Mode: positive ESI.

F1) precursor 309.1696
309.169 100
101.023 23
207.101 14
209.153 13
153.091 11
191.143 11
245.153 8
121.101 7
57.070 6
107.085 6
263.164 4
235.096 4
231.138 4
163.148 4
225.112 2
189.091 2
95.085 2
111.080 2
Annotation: Ion formula C17H25O5+; adduct and structure open. Estimated probability 0.93. Retention time: 15.0 min.

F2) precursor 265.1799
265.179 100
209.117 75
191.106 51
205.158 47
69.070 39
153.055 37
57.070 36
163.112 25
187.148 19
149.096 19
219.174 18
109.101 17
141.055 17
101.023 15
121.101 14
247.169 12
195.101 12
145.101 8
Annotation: Ion formula C16H25O3+; adduct and structure open. Estimated probability 0.99. Retention time: 15.0 min.

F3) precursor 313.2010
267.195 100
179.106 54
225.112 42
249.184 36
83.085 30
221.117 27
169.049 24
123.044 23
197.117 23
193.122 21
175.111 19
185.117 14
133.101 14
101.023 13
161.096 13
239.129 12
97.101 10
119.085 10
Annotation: Ion formula C17H29O5+; adduct and structure open. Estimated probability 0.99. Retention time: 15.3 min.

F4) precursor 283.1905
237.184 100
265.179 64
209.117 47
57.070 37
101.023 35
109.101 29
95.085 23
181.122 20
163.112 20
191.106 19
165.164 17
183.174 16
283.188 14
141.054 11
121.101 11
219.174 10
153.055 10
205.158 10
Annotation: Ion formula C16H27O4+; adduct and structure open. Estimated probability 0.98. Retention time: 15.0 min.

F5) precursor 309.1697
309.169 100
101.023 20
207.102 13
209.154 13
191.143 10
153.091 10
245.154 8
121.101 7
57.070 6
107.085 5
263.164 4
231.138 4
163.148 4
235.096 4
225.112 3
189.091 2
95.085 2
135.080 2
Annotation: Ion formula C17H25O5+; adduct and structure open. Estimated probability 0.93. Retention time: 15.0 min.

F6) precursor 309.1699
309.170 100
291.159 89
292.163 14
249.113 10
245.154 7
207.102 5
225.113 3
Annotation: Ion C17H25O5+, likely [M+H]+ of C17H24O5; structure open. Estimated probability 0.96. Retention time: 14.7 min.

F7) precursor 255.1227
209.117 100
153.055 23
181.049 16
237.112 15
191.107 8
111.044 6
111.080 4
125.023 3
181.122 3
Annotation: Ion C13H19O5+, likely [M+H]+ of C13H18O5; structure open. Estimated probability 0.95. Retention time: 14.9 min.
Ranked candidates for C13H18O5 [M+H]+: CC(=O)C(CC(=O)O)C1=C(O)CC(C)(C)CC1=O 0.26 | CC1(C)CC(=O)C(=C(O)CCCC(=O)O)C(=O)C1 0.22 | CC1(C)CC2(C)CC(=O)C1C(C(=O)O)C2C(=O)O 0.09 | not listed 0.43

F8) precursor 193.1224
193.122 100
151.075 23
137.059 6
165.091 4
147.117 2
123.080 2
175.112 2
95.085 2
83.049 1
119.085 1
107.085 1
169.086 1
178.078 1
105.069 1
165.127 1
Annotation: Ion formula C12H17O2+; adduct and structure open. Estimated probability 1.00. Retention time: 14.6 min.

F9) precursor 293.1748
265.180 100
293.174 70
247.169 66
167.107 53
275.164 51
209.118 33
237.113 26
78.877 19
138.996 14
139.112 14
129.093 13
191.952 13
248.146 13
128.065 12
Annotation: Ion formula C17H25O4+; adduct and structure open. Estimated probability 0.99. Retention time: 14.9 min.

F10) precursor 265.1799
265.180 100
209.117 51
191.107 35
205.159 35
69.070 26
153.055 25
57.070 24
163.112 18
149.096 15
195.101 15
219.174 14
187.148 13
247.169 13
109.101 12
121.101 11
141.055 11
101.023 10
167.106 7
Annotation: Ion formula C16H25O3+; adduct and structure open. Estimated probability 0.99. May be an in-source fragment of F4. Retention time: 15.0 min.

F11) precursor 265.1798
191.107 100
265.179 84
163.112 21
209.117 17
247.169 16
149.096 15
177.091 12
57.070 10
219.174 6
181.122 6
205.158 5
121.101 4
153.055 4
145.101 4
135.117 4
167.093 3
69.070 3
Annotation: Ion formula C16H25O3+; adduct and structure open. Estimated probability 1.00. Retention time: 15.2 min.

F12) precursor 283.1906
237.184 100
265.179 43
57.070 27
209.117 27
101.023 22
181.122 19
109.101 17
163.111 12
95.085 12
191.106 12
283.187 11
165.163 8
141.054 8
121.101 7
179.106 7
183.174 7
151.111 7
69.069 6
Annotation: Ion C16H27O4+, likely [M+H]+ of C16H26O4; structure open. Estimated probability 0.96. Retention time: 15.0 min.

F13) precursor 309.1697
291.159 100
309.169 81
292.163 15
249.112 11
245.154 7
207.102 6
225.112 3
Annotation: Ion C17H25O5+, likely [M+H]+ of C17H24O5; structure open. Estimated probability 0.96. Retention time: 14.7 min.

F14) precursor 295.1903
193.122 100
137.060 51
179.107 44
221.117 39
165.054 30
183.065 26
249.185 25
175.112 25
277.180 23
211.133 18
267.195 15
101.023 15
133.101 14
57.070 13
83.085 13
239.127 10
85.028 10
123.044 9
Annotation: Ion formula C17H27O4+; adduct and structure open. Estimated probability 0.99. Retention time: 15.1 min.

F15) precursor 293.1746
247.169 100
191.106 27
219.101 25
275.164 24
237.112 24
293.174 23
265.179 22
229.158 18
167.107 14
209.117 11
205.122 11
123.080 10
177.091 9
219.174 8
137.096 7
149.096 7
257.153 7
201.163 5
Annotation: Ion formula C17H25O4+; adduct and structure open. Estimated probability 0.99. Retention time: 15.3 min.

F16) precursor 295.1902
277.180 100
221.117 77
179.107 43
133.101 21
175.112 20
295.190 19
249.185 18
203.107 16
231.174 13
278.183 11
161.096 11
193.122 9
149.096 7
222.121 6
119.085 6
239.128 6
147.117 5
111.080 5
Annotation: Ion C17H27O4+, likely [M+H]+ of C17H26O4; structure open. Estimated probability 0.94. Retention time: 14.8 min.
Ranked candidates for C17H26O4 [M+H]+: CC(C)(C)C1=CC(O)(CCC(=O)O)C=C(C(C)(C)C)C1=O 0.15 | not listed 0.85

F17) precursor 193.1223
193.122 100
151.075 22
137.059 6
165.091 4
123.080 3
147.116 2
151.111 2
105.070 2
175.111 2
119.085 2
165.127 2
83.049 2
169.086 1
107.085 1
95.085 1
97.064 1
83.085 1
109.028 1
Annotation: Ion formula C12H17O2+; adduct and structure open. Estimated probability 1.00. Retention time: 14.6 min.

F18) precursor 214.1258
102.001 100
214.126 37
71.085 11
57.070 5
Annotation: Best structure, with high confidence: Octhilinone, CCCCCCCCn1sccc1=O (C11H19NOS, [M+H]+). Estimated probability 0.97. Retention time: 15.2 min.
Ranked candidates for C11H19NOS [M+H]+: Octhilinone, CCCCCCCCn1sccc1=O 0.97 | not listed 0.03

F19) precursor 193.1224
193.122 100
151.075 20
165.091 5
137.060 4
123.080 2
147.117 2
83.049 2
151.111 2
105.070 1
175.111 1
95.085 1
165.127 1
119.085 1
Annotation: Ion formula C12H17O2+; adduct and structure open. Estimated probability 1.00. Retention time: 14.8 min.

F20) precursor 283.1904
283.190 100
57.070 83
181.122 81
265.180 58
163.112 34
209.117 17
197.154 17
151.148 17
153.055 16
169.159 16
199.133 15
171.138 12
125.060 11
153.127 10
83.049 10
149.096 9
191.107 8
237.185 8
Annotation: Ion formula C16H27O4+; adduct and structure open. Estimated probability 0.93. Retention time: 14.8 min.

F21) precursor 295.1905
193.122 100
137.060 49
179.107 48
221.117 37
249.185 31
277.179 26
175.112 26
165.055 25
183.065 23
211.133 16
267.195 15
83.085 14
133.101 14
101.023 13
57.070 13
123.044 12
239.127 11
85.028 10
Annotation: Ion formula C17H27O4+; adduct and structure open. Estimated probability 0.99. Retention time: 15.0 min.

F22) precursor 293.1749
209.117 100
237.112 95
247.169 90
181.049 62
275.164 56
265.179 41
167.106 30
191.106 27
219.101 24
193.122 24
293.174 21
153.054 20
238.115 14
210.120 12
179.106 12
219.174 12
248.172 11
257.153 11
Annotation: Ion formula C17H25O4+; adduct and structure open. Estimated probability 1.00. Retention time: 14.9 min.

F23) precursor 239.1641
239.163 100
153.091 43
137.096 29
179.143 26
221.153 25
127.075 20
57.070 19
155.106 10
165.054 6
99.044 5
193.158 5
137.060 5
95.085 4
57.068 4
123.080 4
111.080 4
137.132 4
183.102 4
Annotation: Ion formula C14H23O3+; adduct and structure open. Estimated probability 1.00. Retention time: 15.1 min.

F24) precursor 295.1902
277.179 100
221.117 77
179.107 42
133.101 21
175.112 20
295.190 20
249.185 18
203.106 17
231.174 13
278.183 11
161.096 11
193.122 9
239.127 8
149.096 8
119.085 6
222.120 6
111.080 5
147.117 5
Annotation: Ion C17H27O4+, likely [M+H]+ of C17H26O4; structure open. Estimated probability 0.94. Retention time: 14.8 min.
Ranked candidates for C17H26O4 [M+H]+: CC(C)(C)C1=CC(O)(CCC(=O)O)C=C(C(C)(C)C)C1=O 0.15 | not listed 0.85

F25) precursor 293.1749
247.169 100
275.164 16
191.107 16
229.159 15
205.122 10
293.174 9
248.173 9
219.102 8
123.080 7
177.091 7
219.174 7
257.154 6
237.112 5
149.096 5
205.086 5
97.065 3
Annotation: Ion formula C17H25O4+; adduct and structure open. Estimated probability 0.99. Retention time: 15.3 min.

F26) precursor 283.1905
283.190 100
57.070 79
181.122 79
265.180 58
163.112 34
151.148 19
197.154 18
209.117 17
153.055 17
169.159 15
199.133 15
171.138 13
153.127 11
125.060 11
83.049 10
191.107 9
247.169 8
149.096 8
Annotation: Ion C16H27O4+, likely [M+H]+ of C16H26O4; structure open. Estimated probability 0.85. Retention time: 14.8 min.

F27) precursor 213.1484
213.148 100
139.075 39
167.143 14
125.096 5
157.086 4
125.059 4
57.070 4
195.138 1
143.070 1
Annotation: Ion formula C12H21O3+; adduct and structure open. Estimated probability 1.00. Retention time: 14.8 min.

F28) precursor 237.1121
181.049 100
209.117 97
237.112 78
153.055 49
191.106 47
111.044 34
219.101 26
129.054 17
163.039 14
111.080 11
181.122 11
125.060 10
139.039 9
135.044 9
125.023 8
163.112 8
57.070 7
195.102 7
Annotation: Ion formula C13H17O4+; adduct and structure open. Estimated probability 0.99. Retention time: 14.9 min.

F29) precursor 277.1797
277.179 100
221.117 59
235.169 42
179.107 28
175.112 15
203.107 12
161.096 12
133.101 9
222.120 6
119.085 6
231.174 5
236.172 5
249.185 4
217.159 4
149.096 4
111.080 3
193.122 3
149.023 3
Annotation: Ion formula C17H25O3+; adduct and structure open. Estimated probability 1.00. Retention time: 14.8 min.

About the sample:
Sample origin: Ostreopsis
MS platform: LTQ Orbitrap Elite
Preparation in this study: Culture supernatant extracted by solid phase extraction on PPL at pH 2 or pH 8, eluted with methanol; LC-MS/MS on LTQ Orbitrap Elite, HCD 25 fragmentation in some runs.
Material: culture supernatant
Extract: PPL solid phase extraction at pH 8
Title: Non-targted LC-MS/MS of Ostreopsis exometabolome from culture PPL extracts and PLTX standard
